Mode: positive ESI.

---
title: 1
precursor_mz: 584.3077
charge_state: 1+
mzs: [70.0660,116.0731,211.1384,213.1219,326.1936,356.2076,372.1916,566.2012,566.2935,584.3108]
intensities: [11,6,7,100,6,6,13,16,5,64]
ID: Formula only (level 4): C29H36F3N9O, [M+H]+. Eluted at 15.3 min.
Peaks:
- 70.0660 C4H8N+
- 211.1384 C7H17F2N4O+
- 356.2076 C17H25F3N5+
- 566.2935 C29H35F3N9+ (loss of H2O)
- 584.3108 precursor

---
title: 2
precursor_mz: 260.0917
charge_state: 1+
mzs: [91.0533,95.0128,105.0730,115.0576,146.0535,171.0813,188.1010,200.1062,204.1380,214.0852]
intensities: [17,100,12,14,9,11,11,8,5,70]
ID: Composition C14H14NO4+; not identified further. Eluted at 15.9 min.
Peaks:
- 91.0533 C7H7+ (loss of C7H7NO4)
- 95.0128 C5H3O2+ (loss of C9H11NO2)
- 171.0813 C12H11O+ (loss of C2H3NO3)

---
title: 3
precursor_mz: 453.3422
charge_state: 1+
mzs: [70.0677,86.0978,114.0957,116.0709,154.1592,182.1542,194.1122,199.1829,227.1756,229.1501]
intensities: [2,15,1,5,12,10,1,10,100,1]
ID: Composition C24H45N4O4+; not identified further. Likely class: Carboxylic acids and derivatives. Eluted at 14.7 min.
Peaks:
- 86.0978 C5H12N+
- 116.0709 C5H10NO2+
- 154.1592 C10H20N+
- 182.1542 C11H20NO+
- 227.1756 C12H23N2O2+

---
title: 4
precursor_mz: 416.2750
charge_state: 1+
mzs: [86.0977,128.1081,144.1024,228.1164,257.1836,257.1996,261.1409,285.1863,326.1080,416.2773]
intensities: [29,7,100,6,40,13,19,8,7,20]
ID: Likely formula C20H37N3O6 ([M+H]+, ion C20H38N3O6+). Eluted at 13.7 min.
Peaks:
- 86.0977 C5H12N+
- 128.1081 C7H14NO+
- 144.1024 C7H14NO2+
- 285.1863 C19H25O2+ (loss of CH13N3O4)
- 416.2773 precursor

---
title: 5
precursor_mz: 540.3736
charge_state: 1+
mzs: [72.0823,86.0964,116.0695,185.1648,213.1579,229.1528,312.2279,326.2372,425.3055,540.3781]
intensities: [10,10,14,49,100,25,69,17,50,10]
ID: Likely formula C27H49N5O6 ([M+H]+, ion C27H50N5O6+). Eluted at 14.4 min.
Peaks:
- 86.0964 C5H12N+
- 185.1648 C10H21N2O+
- 312.2279 C16H30N3O3+
- 425.3055 C26H39N3O2+•
- 540.3781 precursor

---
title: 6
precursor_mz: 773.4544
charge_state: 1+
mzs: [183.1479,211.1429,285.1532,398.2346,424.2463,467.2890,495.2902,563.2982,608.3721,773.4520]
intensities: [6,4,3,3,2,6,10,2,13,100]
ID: Likely formula C38H60N8O9 ([M+H]+, ion C38H61N8O9+). Likely class: Polypeptides. Eluted at 16.0 min.

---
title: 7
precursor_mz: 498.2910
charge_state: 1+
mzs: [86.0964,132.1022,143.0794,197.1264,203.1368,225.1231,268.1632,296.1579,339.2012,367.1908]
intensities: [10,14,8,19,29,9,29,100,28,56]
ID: Likely formula C23H39N5O7 ([M+H]+, ion C23H40N5O7+). Eluted at 14.6 min.
Peaks:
- 86.0964 C5H12N+
- 132.1022 C6H14NO2+
- 197.1264 C8H15N5O+•
- 225.1231 C11H17N2O3+
- 268.1632 C8H22N5O5+
- 296.1579 C9H22N5O6+
- 367.1908 C21H25N3O3+•

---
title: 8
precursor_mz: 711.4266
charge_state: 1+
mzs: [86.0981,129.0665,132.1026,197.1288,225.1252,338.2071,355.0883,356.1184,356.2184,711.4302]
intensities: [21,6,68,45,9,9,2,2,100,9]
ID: Composition C34H59N6O10+; not identified further. Eluted at 13.4 min.
Peaks:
- 129.0665 C5H9N2O2+
- 132.1026 C6H14NO2+
- 197.1288 C10H17N2O2+
- 225.1252 C11H17N2O3+
- 338.2071 C17H28N3O4+
- 356.2184 C17H30N3O5+
- 711.4302 precursor

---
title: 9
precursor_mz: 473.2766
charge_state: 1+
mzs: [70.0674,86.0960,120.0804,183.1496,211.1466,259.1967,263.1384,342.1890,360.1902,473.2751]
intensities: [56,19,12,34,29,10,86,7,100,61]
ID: Likely formula C25H36N4O5 ([M+H]+, ion C25H37N4O5+). Eluted at 13.3 min.
Candidates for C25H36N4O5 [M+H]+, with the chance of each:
- CCC(C)C(N)C(=O)N1CCCC1C(=O)N1CCCC1C(=O)NC(Cc1ccccc1)C(=O)O (in silico) (0.08)
- CC(C)CC(N)C(=O)N1CCCC1C(=O)N1CCCC1C(=O)NC(Cc1ccccc1)C(=O)O (in silico) (0.04)
- other (0.88)
Peaks:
- 86.0960 C5H12N+
- 120.0804 C8H10N+
- 183.1496 C10H19N2O+
- 263.1384 C14H19N2O3+
- 360.1902 C19H26N3O4+ (loss of C6H11NO)
- 473.2751 precursor

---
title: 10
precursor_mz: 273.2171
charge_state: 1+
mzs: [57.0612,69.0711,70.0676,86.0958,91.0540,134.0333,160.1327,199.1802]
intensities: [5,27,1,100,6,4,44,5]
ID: Likely formula C14H28N2O3 ([M+H]+, ion C14H29N2O3+). Likely class: Carboxylic acids and derivatives. Eluted at 15.2 min.
Peaks:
- 69.0711 C5H9+
- 86.0958 C5H12N+ (loss of C9H17NO3)
- 91.0540 C7H7+ (loss of C7H22N2O3)
- 160.1327 C8H18NO2+ (loss of C6H11NO)
- 199.1802 C11H23N2O+ (loss of C3H6O2)

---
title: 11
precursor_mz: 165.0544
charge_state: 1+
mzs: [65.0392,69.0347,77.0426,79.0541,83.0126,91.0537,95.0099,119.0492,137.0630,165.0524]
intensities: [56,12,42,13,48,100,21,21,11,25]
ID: Composition C9H9O3+; not identified further. Eluted at 14.2 min.
Peaks:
- 65.0392 C5H5+ (loss of C4H4O3)
- 69.0347 C4H5O+ (loss of C5H4O2)
- 79.0541 C6H7+ (loss of C3H2O3)
- 83.0126 C4H3O2+ (loss of C5H6O)
- 91.0537 C7H7+ (loss of C2H2O3)
- 119.0492 C8H7O+ (loss of CH2O2)

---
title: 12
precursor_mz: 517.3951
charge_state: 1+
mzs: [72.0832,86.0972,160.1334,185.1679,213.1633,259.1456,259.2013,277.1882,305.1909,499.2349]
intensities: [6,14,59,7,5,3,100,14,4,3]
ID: Composition C26H53N4O6+; not identified further. Likely class: Carboxylic acids and derivatives. Eluted at 13.3 min.
Peaks:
- 86.0972 C5H12N+
- 160.1334 C8H18NO2+
- 213.1633 C16H21+
- 259.2013 C13H27N2O3+
- 277.1882 C11H25N4O4+

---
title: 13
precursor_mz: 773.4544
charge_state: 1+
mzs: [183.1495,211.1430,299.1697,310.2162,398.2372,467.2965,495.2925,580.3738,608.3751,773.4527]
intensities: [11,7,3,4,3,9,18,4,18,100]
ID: Likely formula C38H60N8O9 ([M+H]+, ion C38H61N8O9+). Likely class: Polypeptides. Eluted at 15.9 min.
Peaks:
- 183.1495 C10H19N2O+
- 310.2162 C21H28NO+
- 773.4527 precursor

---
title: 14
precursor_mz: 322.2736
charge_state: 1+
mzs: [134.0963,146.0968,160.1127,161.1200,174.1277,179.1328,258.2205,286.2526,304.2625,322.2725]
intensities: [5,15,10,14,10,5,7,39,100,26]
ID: Likely formula C20H35NO2 ([M+H]+, ion C20H36NO2+). Eluted at 16.2 min.
Peaks:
- 134.0963 C9H12N+ (loss of C11H24O2)
- 146.0968 C10H12N+ (loss of C10H24O2)
- 160.1127 C11H14N+ (loss of C9H22O2)
- 161.1200 C11H15N+•
- 174.1277 C12H16N+ (loss of C8H20O2)
- 258.2205 C18H28N+ (loss of C2H8O2)
- 286.2526 C20H32N+ (loss of 2 H2O)
- 304.2625 C20H34NO+ (loss of H2O)
- 322.2725 precursor

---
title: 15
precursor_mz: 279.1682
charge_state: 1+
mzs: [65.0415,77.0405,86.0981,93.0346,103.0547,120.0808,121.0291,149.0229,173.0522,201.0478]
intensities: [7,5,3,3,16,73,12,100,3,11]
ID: Likely formula C15H22N2O3 ([M+H]+, ion C15H23N2O3+). Likely class: Carboxylic acids and derivatives. Eluted at 14.4 min.
Candidates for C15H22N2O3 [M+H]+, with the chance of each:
- H-Leu-Phe-OH, CC(C)CC(N)C(=O)NC(Cc1ccccc1)C(=O)O (0.05)
- H-Phe-Leu-OH, CC(C)CC(NC(=O)C(N)Cc1ccccc1)C(=O)O (0.05)
- other (0.90)
Peaks:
- 103.0547 C8H7+ (loss of C7H16N2O3)
- 120.0808 C8H10N+ (loss of C7H13NO3)
- 121.0291 C7H5O2+ (loss of C8H18N2O)
- 149.0229 C8H5O3+ (loss of C7H18N2)

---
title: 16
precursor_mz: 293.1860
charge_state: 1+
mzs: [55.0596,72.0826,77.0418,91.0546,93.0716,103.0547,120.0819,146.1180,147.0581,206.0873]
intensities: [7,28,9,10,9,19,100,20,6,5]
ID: Likely formula C16H24N2O3 ([M+H]+, ion C16H25N2O3+). Likely class: Carboxylic acids and derivatives. Eluted at 14.5 min.
Candidates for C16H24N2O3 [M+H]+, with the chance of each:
- CCOC(=O)C(NC(=O)C(N)Cc1ccccc1)C(C)C (in silico) (0.14)
- other (0.86)
Peaks:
- 91.0546 C7H7+
- 103.0547 C8H7+ (loss of C8H18N2O3)
- 120.0819 C8H10N+ (loss of C8H15NO3)
- 146.1180 C7H16NO2+ (loss of C9H9NO)

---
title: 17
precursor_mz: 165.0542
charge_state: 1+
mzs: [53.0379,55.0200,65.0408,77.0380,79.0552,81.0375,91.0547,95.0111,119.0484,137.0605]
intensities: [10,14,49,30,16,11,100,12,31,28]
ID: Composition C9H9O3+; not identified further. Eluted at 14.2 min.
Peaks:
- 53.0379 C4H5+ (loss of C5H4O3)
- 77.0380 C6H5+ (loss of C3H4O3)
- 79.0552 C6H7+ (loss of C3H2O3)
- 91.0547 C7H7+ (loss of C2H2O3)
- 119.0484 C8H7O+ (loss of CH2O2)
- 137.0605 C8H9O2+ (loss of CO)

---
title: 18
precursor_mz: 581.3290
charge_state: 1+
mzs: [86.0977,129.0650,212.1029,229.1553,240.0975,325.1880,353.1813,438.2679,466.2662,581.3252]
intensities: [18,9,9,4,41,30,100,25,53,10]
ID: Likely formula C27H44N6O8 ([M+H]+, ion C27H45N6O8+). Likely class: Polypeptides. Eluted at 14.1 min.
Peaks:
- 86.0977 C5H12N+
- 212.1029 C9H14N3O3+
- 229.1553 C11H21N2O3+
- 240.0975 C10H14N3O4+
- 466.2662 C22H36N5O6+ (loss of C5H9NO2)
- 581.3252 precursor

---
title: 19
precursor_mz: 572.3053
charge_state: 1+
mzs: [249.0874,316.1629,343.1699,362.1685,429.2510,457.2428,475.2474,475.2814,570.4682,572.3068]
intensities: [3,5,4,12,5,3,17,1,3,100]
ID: Likely formula C27H43N5O7 ([M+Na]+, ion C27H43N5NaO7+). Eluted at 14.5 min.
Peaks:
- 343.1699 C24H23O2+
- 475.2474 C25H35N2O7+ (loss of C2H8N3Na)
- 572.3068 precursor

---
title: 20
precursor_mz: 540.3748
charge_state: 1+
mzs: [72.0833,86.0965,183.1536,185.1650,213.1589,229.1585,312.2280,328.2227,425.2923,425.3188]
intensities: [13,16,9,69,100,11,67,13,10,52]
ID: Likely formula C27H49N5O6 ([M+H]+, ion C27H50N5O6+). Eluted at 14.2 min.
Peaks:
- 86.0965 C5H12N+
- 185.1650 C10H21N2O+
- 229.1585 C16H21O+
- 312.2280 C16H30N3O3+
- 328.2227 C16H30N3O4+

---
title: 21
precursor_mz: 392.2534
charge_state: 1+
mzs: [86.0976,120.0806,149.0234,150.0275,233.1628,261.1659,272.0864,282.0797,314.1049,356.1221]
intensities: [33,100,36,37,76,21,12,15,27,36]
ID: Composition C21H34N3O4+; not identified further. Eluted at 14.9 min.
Candidates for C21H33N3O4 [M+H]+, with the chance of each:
- Ile-Phe-Leu, CCC(C)C(N)C(=O)NC(Cc1ccccc1)C(=O)NC(CC(C)C)C(=O)O (0.08)
- Phe-Leu-Leu, CC(C)CC(NC(=O)C(CC(C)C)NC(=O)C(N)Cc1ccccc1)C(=O)O (0.07)
- Leu-Phe-Leu, CC(C)CC(N)C(=O)NC(Cc1ccccc1)C(=O)NC(CC(C)C)C(=O)O (0.06)
- Phe-Ile-Leu, CCC(C)C(NC(=O)C(N)Cc1ccccc1)C(=O)NC(CC(C)C)C(=O)O (0.06)
- Phe-Leu-Ile, CCC(C)C(NC(=O)C(CC(C)C)NC(=O)C(N)Cc1ccccc1)C(=O)O (0.05)
- other (0.68)
Peaks:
- 86.0976 C5H12N+
- 120.0806 C8H10N+
- 149.0234 C8H5O3+
- 261.1659 C20H21+ (loss of CH13N3O4)

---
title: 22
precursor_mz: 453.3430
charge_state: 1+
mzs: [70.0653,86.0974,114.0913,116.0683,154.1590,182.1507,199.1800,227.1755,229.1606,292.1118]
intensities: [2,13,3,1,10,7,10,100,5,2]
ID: Composition C24H45N4O4+; not identified further. Likely class: Carboxylic acids and derivatives. Eluted at 14.8 min.
Peaks:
- 86.0974 C5H12N+
- 154.1590 C10H20N+
- 199.1800 C11H23N2O+
- 227.1755 C12H23N2O2+
- 229.1606 C16H21O+

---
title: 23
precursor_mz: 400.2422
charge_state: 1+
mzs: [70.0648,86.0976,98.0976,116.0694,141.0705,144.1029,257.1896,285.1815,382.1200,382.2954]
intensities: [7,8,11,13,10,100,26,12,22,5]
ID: Likely formula C19H33N3O6 ([M+H]+, ion C19H34N3O6+). Likely class: Carboxylic acids and derivatives. Eluted at 15.1 min.
Peaks:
- 70.0648 C4H8N+
- 86.0976 C5H12N+
- 98.0976 C6H12N+
- 141.0705 C11H9+
- 144.1029 C7H14NO2+
- 257.1896 C18H25O+ (loss of CH9N3O5)
- 285.1815 C14H25N2O4+ (loss of C5H9NO2)

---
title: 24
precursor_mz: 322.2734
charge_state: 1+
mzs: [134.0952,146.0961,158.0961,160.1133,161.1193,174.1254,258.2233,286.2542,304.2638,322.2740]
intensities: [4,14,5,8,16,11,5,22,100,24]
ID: Likely formula C20H35NO2 ([M+H]+, ion C20H36NO2+). Eluted at 16.1 min.
Peaks:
- 146.0961 C10H12N+ (loss of C10H24O2)
- 158.0961 C11H12N+ (loss of C9H24O2)
- 160.1133 C11H14N+ (loss of C9H22O2)
- 161.1193 C11H15N+•
- 258.2233 C18H28N+ (loss of C2H8O2)
- 286.2542 C20H32N+ (loss of 2 H2O)
- 304.2638 C20H34NO+ (loss of H2O)
- 322.2740 precursor

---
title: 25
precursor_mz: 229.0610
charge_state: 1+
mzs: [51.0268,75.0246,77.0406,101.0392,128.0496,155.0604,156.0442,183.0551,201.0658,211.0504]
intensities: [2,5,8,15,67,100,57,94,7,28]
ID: Composition C12H9N2O3+; not identified further. Eluted at 13.9 min.
Peaks:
- 101.0392 C8H5+ (loss of C4H4N2O3)
- 128.0496 C9H6N+ (loss of C3H3NO3)
- 155.0604 C10H7N2+ (loss of C2H2O3)
- 156.0442 C10H6NO+ (loss of C2H3NO2)
- 183.0551 C11H7N2O+ (loss of CH2O2)
- 201.0658 C11H9N2O2+ (loss of CO)
- 211.0504 C12H7N2O2+ (loss of H2O)

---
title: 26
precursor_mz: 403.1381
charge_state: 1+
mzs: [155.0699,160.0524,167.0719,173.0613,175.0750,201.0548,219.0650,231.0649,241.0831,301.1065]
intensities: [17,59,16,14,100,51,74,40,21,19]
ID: Likely formula C21H22O8 ([M+H]+, ion C21H23O8+). Eluted at 14.6 min.
Peaks:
- 155.0699 C8H11O3+
- 160.0524 C10H8O2+•
- 167.0719 C9H11O3+
- 173.0613 C11H9O2+
- 175.0750 C11H11O2+
- 201.0548 C12H9O3+
- 219.0650 C12H11O4+ (loss of C9H12O4)
- 231.0649 C13H11O4+ (loss of C8H12O4)
- 301.1065 C17H17O5+ (loss of C4H6O3)

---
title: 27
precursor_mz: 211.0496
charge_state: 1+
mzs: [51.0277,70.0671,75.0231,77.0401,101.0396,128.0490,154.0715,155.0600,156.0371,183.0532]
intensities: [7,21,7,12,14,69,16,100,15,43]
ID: Composition C12H7N2O2+; not identified further. This ion alone may not settle the call. Eluted at 13.9 min.
Peaks:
- 101.0396 C8H5+ (loss of C4H2N2O2)
- 128.0490 C9H6N+ (loss of C3HNO2)
- 155.0600 C10H7N2+ (loss of C2O2)

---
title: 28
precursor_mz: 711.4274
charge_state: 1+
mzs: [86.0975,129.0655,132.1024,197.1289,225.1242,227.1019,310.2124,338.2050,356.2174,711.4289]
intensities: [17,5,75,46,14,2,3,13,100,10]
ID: Composition C34H59N6O10+; not identified further. Eluted at 13.3 min.
Peaks:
- 86.0975 C5H12N+
- 129.0655 C5H9N2O2+
- 132.1024 C6H14NO2+
- 197.1289 C10H17N2O2+
- 225.1242 C11H17N2O3+
- 338.2050 C12H28N5O6+
- 711.4289 precursor

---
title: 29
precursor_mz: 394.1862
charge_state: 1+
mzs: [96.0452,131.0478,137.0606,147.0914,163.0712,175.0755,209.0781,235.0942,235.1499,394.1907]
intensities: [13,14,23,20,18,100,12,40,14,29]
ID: Likely formula C20H24O7 ([M+NH4]+, ion C20H28NO7+). Eluted at 14.1 min.
Peaks:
- 137.0606 C8H9O2+
- 175.0755 C11H11O2+
- 235.1499 C18H19+ (loss of C2H9NO7)
- 394.1907 precursor

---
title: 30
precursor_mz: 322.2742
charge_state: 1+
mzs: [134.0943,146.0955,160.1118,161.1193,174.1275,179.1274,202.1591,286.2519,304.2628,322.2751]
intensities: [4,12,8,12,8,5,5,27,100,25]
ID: Likely formula C20H35NO2 ([M+H]+, ion C20H36NO2+). Eluted at 16.1 min.
Peaks:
- 160.1118 C11H14N+ (loss of C9H22O2)
- 161.1193 C11H15N+•
- 174.1275 C12H16N+ (loss of C8H20O2)
- 286.2519 C20H32N+ (loss of 2 H2O)
- 304.2628 C20H34NO+ (loss of H2O)
- 322.2751 precursor

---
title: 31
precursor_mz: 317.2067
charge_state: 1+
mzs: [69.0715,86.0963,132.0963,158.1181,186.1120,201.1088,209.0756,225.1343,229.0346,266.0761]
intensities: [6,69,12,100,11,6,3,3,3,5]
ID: Likely formula C15H28N2O5 ([M+H]+, ion C15H29N2O5+). Likely class: Carboxylic acids and derivatives. Eluted at 14.9 min.
Peaks:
- 86.0963 C5H12N+
- 158.1181 C8H16NO2+ (loss of C7H13NO3)
- 186.1120 C9H16NO3+ (loss of C6H13NO2)

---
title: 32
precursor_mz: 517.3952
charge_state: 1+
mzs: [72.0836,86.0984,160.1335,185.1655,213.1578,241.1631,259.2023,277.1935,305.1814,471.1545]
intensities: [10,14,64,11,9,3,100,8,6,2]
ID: Composition C26H53N4O6+; not identified further. Likely class: Carboxylic acids and derivatives. Eluted at 13.3 min.
Peaks:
- 160.1335 C8H18NO2+
- 185.1655 C10H21N2O+
- 259.2023 C13H27N2O3+
- 277.1935 C16H25N2O2+
- 305.1814 C12H25N4O5+

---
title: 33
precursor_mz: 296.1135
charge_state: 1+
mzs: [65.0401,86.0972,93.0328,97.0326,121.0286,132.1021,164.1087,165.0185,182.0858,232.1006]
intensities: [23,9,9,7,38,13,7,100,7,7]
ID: Likely formula C14H17NO6 ([M+H]+, ion C14H18NO6+). Likely class: Carboxylic acids and derivatives. Eluted at 13.7 min.
Peaks:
- 86.0972 C5H12N+
- 93.0328 C6H5O+
- 121.0286 C7H5O2+ (loss of C7H13NO4)
- 132.1021 C6H14NO2+ (loss of C8H4O4)
- 165.0185 C8H5O4+ (loss of C6H13NO2)

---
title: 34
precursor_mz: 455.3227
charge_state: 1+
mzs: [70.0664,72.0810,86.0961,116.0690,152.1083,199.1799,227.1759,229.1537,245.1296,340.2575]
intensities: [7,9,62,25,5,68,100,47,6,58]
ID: Likely formula C23H42N4O5 ([M+H]+, ion C23H43N4O5+). Likely class: Polypeptides. Eluted at 14.3 min.
Peaks:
- 70.0664 C4H8N+
- 72.0810 C4H10N+
- 86.0961 C5H12N+
- 152.1083 C9H14NO+
- 199.1799 C11H23N2O+
- 227.1759 C12H23N2O2+
- 229.1537 C11H21N2O3+
- 245.1296 C14H17N2O2+

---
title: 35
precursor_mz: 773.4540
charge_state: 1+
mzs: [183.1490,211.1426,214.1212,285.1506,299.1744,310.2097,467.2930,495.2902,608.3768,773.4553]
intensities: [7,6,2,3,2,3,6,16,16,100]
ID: Likely formula C38H60N8O9 ([M+H]+, ion C38H61N8O9+). Eluted at 16.0 min.
Peaks:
- 183.1490 C10H19N2O+
- 310.2097 C11H28N5O5+
- 773.4553 precursor

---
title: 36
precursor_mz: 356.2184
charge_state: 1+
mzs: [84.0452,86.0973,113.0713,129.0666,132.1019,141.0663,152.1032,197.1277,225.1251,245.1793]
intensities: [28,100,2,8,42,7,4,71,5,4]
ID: Composition C17H30N3O5+; not identified further. Eluted at 14.0 min.
Peaks:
- 84.0452 C4H6NO+
- 86.0973 C5H12N+
- 129.0666 C5H9N2O2+
- 132.1019 C6H14NO2+
- 141.0663 C6H9N2O2+
- 152.1032 C4H14N3O3+
- 197.1277 C10H17N2O2+ (loss of C7H13NO3)
- 225.1251 C11H17N2O3+ (loss of C6H13NO2)

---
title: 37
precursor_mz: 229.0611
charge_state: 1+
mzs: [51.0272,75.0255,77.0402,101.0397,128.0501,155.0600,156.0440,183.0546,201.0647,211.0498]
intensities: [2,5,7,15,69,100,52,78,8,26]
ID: Composition C12H9N2O3+; not identified further. Eluted at 13.9 min.
Peaks:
- 101.0397 C8H5+ (loss of C4H4N2O3)
- 128.0501 C9H6N+ (loss of C3H3NO3)
- 155.0600 C10H7N2+ (loss of C2H2O3)
- 156.0440 C10H6NO+ (loss of C2H3NO2)
- 183.0546 C11H7N2O+ (loss of CH2O2)
- 211.0498 C12H7N2O2+ (loss of H2O)

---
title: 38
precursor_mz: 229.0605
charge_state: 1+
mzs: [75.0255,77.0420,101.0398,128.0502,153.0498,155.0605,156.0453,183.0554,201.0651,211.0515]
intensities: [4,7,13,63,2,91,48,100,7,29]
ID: Composition C12H9N2O3+; not identified further. Eluted at 13.9 min.
Peaks:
- 101.0398 C8H5+ (loss of C4H4N2O3)
- 128.0502 C9H6N+ (loss of C3H3NO3)
- 155.0605 C10H7N2+ (loss of C2H2O3)
- 156.0453 C10H6NO+ (loss of C2H3NO2)
- 183.0554 C11H7N2O+ (loss of CH2O2)
- 201.0651 C11H9N2O2+ (loss of CO)
- 211.0515 C12H7N2O2+ (loss of H2O)

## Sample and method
Source given for the study: vinegar
Instrument: Agilent 5977B,  TripleTOF5600
Run details: material: commercial vinegar
Data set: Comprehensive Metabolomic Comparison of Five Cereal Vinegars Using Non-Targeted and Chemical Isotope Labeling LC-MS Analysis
Keywords: GC-MS, LC-MS
